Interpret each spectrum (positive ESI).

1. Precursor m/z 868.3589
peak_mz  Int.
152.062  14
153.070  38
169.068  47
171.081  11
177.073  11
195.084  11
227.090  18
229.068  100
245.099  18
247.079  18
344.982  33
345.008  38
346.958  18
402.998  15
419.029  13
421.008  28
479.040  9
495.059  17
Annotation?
No annotation. Eluted at 24.3 min.

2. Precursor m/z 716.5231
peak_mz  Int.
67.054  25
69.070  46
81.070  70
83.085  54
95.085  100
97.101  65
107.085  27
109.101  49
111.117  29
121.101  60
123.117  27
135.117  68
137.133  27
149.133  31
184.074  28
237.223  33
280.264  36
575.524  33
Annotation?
C39H75NO8P+; most likely C39H74NO8P as [M+H]+. No structure assigned. Likely class: Glycerophospholipids. Confidence 0.99. Eluted at 24.9 min.
Fragment ions: 67.054 = C5H7+; 69.070 = C5H9+; 81.070 = C6H9+; 83.085 = C6H11+; 95.085 = C7H11+; 97.101 = C7H13+; 107.085 = C8H11+; 109.101 = C8H13+; 111.117 = C8H15+; 121.101 = C9H13+; 123.117 = C9H15+; 135.117 = C10H15+; 137.133 = C10H17+; 149.133 = C11H17+; 184.074 = C5H15NO4P+; 280.264 = C18H34NO+

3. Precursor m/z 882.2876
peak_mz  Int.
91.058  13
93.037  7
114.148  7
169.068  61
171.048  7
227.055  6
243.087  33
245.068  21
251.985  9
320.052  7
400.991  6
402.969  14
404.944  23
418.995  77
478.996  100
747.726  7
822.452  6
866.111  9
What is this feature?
Unassigned. Eluted at 24.6 min.

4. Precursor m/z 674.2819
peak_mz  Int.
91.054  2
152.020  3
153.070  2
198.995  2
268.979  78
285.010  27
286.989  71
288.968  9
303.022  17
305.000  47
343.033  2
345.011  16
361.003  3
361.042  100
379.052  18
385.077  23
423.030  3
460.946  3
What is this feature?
Unknown. Eluted at 23.1 min.

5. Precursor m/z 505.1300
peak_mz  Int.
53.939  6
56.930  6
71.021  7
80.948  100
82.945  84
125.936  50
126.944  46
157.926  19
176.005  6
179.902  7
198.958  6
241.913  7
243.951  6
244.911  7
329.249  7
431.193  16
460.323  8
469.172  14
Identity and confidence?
Unknown. Eluted at 23.9 min.

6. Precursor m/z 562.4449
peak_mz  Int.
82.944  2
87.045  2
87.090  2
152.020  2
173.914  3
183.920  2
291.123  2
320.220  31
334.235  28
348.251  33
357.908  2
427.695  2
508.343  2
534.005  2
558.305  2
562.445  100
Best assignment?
C32H61NNaO5+; most likely C32H61NO5 as [M+Na]+. No structure assigned. Likely class: Carboxylic acids and derivatives. Confidence 0.92. Eluted at 23.8 min.
Fragment ions: 320.220 = C17H31NNaO3+; 334.235 = C18H33NNaO3+; 348.251 = C19H35NNaO3+; 562.445 = precursor
Candidates for C32H61NO5 [M+Na]+, with the chance of each: 2-(8-tetradecanoyloxyhexadecanoylamino)acetic acid, CCCCCCCCCCCCCC(=O)OC(CCCCCCCC)CCCCCCC(=O)NCC(=O)O (0.14); CC(C)CCCCCCCCCCC(=O)OC(CCCCCCCCCCC(C)C)CC(=O)NCC(=O)O (0.07); CCCCCCCCCCCCCC(=O)OC(CCCCCCCCCCCCC)CC(=O)NCC(=O)O (in silico) (0.06); none of these (0.73)

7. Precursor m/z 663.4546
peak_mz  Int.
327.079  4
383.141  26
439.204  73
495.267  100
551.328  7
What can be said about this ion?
No confident match or formula. Eluted at 23.0 min.

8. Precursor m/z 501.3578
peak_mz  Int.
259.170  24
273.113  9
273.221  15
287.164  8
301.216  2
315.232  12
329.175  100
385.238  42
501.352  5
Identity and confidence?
Best ion formula, uncertain: C31H49O5+. Confidence 0.58. Eluted at 22.0 min.
Fragment ions: 259.170 = C17H23O2+; 273.113 = C16H17O4+; 273.221 = C19H29O+; 287.164 = C18H23O3+; 315.232 = C21H31O2+; 329.175 = C20H25O4+; 385.238 = C24H33O4+; 501.352 = precursor

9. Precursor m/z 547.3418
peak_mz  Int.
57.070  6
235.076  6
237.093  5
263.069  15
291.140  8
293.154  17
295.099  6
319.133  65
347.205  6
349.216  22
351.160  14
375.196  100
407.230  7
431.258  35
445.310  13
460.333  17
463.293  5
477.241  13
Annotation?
Not annotated. Eluted at 22.0 min.

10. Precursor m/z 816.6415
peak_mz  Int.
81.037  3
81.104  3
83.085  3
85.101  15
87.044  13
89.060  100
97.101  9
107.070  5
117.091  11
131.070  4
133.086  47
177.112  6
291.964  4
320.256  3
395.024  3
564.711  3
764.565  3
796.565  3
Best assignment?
C42H90NO13+; most likely C42H86O13 as [M+NH4]+. No structure assigned. Likely class: Organooxygen compounds. Confidence 0.94. Eluted at 22.3 min.
Fragment ions: 85.101 = C6H13+; 87.044 = C4H7O2+; 89.060 = C4H9O2+; 97.101 = C7H13+; 107.070 = C4H11O3+; 117.091 = C6H13O2+; 131.070 = C6H11O3+; 133.086 = C6H13O3+; 177.112 = C8H17O4+
Candidates for C42H86O13 [M+NH4]+, with the chance of each: CCCCCCCCCCCCCCCCCCOCCOCCOCCOCCOCCOCCOCCOCCOCCOCCOCCOCCO (0.30); none of these (0.70)

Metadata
Source given for the study: environmental samples
Mass spectrometer: Q Exactive
Preparation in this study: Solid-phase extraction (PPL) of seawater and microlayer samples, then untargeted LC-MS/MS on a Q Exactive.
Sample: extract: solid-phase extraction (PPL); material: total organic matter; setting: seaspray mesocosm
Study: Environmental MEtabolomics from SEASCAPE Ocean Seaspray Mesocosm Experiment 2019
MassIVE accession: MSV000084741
